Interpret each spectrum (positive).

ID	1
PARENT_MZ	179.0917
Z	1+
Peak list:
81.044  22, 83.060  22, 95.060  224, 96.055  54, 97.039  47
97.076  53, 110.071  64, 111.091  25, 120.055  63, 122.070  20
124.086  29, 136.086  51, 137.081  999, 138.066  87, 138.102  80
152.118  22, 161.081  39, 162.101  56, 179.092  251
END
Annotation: The ion is C8H11N4O+. Estimated probability 0.96. Eluted at 357 s.
Annotated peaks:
  95.060 C5H7N2+ loss of C3H4N2O
  96.055 C4H6N3+ loss of C4H5NO
  97.039 C4H5N2O+ loss of C4H6N2
  97.076 C5H9N2+ loss of C3H2N2O
  110.071 C5H8N3+ loss of C3H3NO
  120.055 C6H6N3+ loss of C2H5NO
  136.086 C7H10N3+ loss of HNCO
  137.081 C6H9N4+ loss of C2H2O
  138.066 C6H8N3O+ loss of C2H3N
  179.092 precursor

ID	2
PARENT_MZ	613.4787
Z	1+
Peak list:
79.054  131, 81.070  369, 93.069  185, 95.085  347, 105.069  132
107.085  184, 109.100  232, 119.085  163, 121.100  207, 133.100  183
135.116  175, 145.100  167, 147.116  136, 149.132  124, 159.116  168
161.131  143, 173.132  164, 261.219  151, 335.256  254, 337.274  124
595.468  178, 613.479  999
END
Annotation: The ion is C39H65O5+. Likely class: Glycerolipids. Estimated probability 1.00. Eluted at 361 s.
Annotated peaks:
  79.054 C6H7+
  81.070 C6H9+
  93.069 C7H9+
  95.085 C7H11+
  105.069 C8H9+
  107.085 C8H11+
  109.100 C8H13+
  119.085 C9H11+
  121.100 C9H13+
  133.100 C10H13+
  135.116 C10H15+
  145.100 C11H13+
  147.116 C11H15+
  149.132 C11H17+
  159.116 C12H15+
  161.131 C12H17+
  173.132 C13H17+
  261.219 C18H29O+
  335.256 C21H35O3+
  595.468 C39H63O4+ loss of H2O
  613.479 precursor

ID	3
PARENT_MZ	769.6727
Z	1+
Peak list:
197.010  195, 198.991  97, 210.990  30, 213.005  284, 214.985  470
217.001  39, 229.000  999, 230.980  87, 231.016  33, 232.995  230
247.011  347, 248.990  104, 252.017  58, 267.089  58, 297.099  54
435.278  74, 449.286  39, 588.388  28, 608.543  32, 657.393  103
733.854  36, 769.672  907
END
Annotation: Unknown. Eluted at 367 s.

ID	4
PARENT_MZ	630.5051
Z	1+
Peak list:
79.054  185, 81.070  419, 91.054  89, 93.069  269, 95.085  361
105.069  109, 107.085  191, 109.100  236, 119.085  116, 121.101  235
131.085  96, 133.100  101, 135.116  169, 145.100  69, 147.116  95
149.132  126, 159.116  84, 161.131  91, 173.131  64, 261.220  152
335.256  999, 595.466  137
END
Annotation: Fragments are those of a diacylglycerol. Mass fits DG 18:3_18:3, C39H64O5, as [M+NH4]+. Double-bond positions are not determined. Eluted at 372 s.
Annotated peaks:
  79.054 C6H7+
  81.070 C6H9+
  91.054 C7H7+
  93.069 C7H9+
  95.085 C7H11+
  105.069 C8H9+
  107.085 C8H11+
  109.100 C8H13+
  119.085 C9H11+
  121.101 C9H13+
  131.085 C10H11+
  133.100 C10H13+
  135.116 C10H15+
  145.100 C11H13+
  147.116 C11H15+
  149.132 C11H17+
  159.116 C12H15+
  161.131 C12H17+
  173.131 C13H17+
  261.220 C18H29O+
  335.256 C21H35O3+
  595.466 C39H63O4+ loss of H2O + NH3

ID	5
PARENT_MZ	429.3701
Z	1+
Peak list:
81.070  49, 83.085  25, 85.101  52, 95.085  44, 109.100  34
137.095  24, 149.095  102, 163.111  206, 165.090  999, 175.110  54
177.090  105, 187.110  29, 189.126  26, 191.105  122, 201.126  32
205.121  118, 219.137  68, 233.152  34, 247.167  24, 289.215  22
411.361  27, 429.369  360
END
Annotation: The ion is C29H49O2+. Likely class: Prenol lipids. Estimated probability 0.99. Eluted at 373 s.
Annotated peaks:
  81.070 C6H9+
  85.101 C6H13+
  95.085 C7H11+
  149.095 C10H13O+
  163.111 C11H15O+
  165.090 C10H13O2+
  175.110 C12H15O+
  177.090 C11H13O2+
  191.105 C12H15O2+
  205.121 C13H17O2+
  219.137 C14H19O2+
  429.369 precursor

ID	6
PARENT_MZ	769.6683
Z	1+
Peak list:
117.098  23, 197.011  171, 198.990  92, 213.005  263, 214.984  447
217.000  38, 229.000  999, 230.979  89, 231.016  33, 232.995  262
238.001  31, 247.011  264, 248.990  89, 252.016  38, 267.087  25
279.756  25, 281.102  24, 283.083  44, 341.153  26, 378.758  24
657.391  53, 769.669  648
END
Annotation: No annotation. Eluted at 381 s.

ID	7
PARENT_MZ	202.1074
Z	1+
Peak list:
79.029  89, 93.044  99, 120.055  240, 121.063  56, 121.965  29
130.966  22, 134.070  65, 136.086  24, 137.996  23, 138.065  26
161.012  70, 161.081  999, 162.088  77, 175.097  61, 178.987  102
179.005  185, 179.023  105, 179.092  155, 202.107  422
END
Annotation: The ion is C10H12N5+. Estimated probability 1.00. Eluted at 384 s.
Annotated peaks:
  79.029 C4H3N2+
  93.044 C5H5N2+
  120.055 C6H6N3+ loss of C4H6N2
  134.070 C7H8N3+ loss of C3H4N2
  161.081 C8H9N4+ loss of C2H3N
  175.097 C9H11N4+ loss of HCN
  202.107 precursor

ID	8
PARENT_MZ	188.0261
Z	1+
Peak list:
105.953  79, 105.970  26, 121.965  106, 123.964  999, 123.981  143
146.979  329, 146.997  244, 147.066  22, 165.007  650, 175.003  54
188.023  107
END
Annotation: No annotation. Eluted at 387 s.

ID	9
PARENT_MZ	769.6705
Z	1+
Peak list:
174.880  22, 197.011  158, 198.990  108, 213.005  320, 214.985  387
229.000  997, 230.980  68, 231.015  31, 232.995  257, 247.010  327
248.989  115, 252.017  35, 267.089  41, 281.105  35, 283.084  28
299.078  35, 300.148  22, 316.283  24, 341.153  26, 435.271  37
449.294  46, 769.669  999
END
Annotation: No annotation. Eluted at 397 s.

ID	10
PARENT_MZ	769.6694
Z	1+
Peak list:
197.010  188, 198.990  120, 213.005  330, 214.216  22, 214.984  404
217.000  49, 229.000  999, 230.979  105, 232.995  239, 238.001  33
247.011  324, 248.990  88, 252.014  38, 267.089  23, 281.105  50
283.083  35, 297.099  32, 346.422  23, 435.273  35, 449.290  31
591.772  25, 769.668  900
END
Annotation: Unknown. Eluted at 418 s.

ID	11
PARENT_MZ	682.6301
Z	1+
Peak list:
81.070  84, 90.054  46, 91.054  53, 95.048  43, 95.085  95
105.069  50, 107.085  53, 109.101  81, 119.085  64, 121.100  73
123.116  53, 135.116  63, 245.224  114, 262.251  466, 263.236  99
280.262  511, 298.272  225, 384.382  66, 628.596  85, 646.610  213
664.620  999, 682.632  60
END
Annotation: Ion C42H84NO5+, likely [M+H]+ of C42H83NO5; structure open. Estimated probability 0.99. Eluted at 437 s.
Annotated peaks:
  81.070 C6H9+
  90.054 C3H8NO2+
  91.054 C7H7+
  95.048 C6H7O+
  95.085 C7H11+
  105.069 C8H9+
  107.085 C8H11+
  109.101 C8H13+
  119.085 C9H11+
  121.100 C9H13+
  123.116 C9H15+
  135.116 C10H15+
  245.224 C18H29+
  262.251 C18H32N+
  263.236 C18H31O+
  280.262 C18H34NO+
  298.272 C18H36NO2+
  384.382 C24H50NO2+
  646.610 C42H80NO3+ loss of 2 H2O
  664.620 C42H82NO4+ loss of H2O
  682.632 precursor

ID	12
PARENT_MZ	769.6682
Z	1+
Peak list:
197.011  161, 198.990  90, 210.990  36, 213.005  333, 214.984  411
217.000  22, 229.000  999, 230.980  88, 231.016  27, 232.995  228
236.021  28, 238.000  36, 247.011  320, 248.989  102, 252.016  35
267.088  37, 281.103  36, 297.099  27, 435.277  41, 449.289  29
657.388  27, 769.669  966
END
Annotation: No confident match or formula. Eluted at 442 s.

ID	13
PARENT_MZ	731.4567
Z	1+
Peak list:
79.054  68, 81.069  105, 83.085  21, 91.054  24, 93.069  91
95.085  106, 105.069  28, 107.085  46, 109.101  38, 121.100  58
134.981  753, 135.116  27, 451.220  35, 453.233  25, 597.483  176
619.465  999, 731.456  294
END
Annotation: Ion C40H69NaO8P+, likely [M+Na]+ of C40H69O8P; structure open. Likely class: Glycerophospholipids. Estimated probability 0.92. Eluted at 459 s.
Annotated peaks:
  79.054 C6H7+
  81.069 C6H9+
  93.069 C7H9+
  95.085 C7H11+
  107.085 C8H11+
  121.100 C9H13+
  134.981 CH5NaO4P+
  731.456 precursor
Structure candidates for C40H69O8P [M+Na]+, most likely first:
  0.30 CCC=CCC=CCC=CCCCCCCCC(=O)OC(COC(=O)CCCCCCCC=CCC=CCCCCC)COP(=O)(O)OC
  0.07 CCC=CCC=CCC=CCCCCCCCCCC(=O)OC(COC(=O)CCCCCCCC=CCC=CCCC)COP(=O)(O)OC
  0.63 not listed

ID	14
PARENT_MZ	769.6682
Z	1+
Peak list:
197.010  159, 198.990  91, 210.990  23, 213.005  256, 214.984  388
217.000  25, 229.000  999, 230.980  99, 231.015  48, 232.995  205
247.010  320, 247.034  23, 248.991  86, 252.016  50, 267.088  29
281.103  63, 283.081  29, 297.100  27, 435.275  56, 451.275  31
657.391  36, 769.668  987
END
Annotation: Not annotated. Eluted at 460 s.

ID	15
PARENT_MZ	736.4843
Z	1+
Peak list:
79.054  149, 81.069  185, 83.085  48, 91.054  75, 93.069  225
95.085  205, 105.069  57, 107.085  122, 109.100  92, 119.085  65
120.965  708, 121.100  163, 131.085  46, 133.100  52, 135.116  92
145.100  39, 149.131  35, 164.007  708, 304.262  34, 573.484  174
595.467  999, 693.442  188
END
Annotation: The ion is C39H72NNaO8P+. Likely class: Glycerophospholipids. Estimated probability 0.92. Eluted at 461 s.
Annotated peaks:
  79.054 C6H7+
  81.069 C6H9+
  83.085 C6H11+
  91.054 C7H7+
  93.069 C7H9+
  95.085 C7H11+
  105.069 C8H9+
  107.085 C8H11+
  109.100 C8H13+
  119.085 C9H11+
  121.100 C9H13+
  131.085 C10H11+
  133.100 C10H13+
  135.116 C10H15+
  164.007 C2H8NNaO4P+
  573.484 C37H65O4+
  693.442 C37H67NaO8P+ loss of C2H5N

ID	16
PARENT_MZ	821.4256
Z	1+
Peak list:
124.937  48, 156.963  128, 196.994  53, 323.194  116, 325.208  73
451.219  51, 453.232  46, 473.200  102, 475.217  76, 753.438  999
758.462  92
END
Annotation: Not annotated. Eluted at 462 s.

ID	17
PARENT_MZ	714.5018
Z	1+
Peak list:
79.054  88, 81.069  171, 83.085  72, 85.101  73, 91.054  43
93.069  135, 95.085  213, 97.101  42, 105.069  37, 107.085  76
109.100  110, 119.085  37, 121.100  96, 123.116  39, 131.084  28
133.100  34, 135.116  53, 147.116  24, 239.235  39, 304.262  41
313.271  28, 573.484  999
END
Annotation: Fragments are those of a phosphatidylethanolamine. Mass fits PE 34:3, C39H72NO8P, as [M+H]+. Only the total of carbons and double bonds is known. Eluted at 463 s.
Annotated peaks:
  79.054 C6H7+
  81.069 C6H9+
  83.085 C6H11+
  85.101 C6H13+
  91.054 C7H7+
  93.069 C7H9+
  95.085 C7H11+
  97.101 C7H13+
  107.085 C8H11+
  109.100 C8H13+
  121.100 C9H13+
  135.116 C10H15+
  304.262 C20H34NO+
  573.484 C37H65O4+

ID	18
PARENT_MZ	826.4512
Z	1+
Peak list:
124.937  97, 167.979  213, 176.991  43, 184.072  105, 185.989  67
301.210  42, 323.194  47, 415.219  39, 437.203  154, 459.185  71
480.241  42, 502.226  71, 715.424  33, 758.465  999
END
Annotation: No annotation. Eluted at 463 s.

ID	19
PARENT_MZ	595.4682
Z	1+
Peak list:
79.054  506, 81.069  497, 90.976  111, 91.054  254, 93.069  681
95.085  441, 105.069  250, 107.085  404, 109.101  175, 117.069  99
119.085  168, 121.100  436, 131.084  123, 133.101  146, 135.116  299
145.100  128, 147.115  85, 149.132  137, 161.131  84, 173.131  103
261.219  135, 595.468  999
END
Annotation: The ion is C39H63O4+. Likely class: Glycerolipids. Estimated probability 1.00. Eluted at 464 s.
Annotated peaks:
  79.054 C6H7+
  81.069 C6H9+
  91.054 C7H7+
  93.069 C7H9+
  95.085 C7H11+
  105.069 C8H9+
  107.085 C8H11+
  109.101 C8H13+
  117.069 C9H9+
  119.085 C9H11+
  121.100 C9H13+
  131.084 C10H11+
  133.101 C10H13+
  135.116 C10H15+
  145.100 C11H13+
  147.115 C11H15+
  149.132 C11H17+
  161.131 C12H17+
  173.131 C13H17+
  261.219 C18H29O+
  595.468 precursor

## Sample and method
Sample origin: Cucumis melo
Mass spectrometer: Q Exactive
Material: seed radicle
Treatment: TasA
Study: Bacterized roots 3 (missing samples)
Tags: roots, non-targeted metabolomics, roote-microbe-interaction
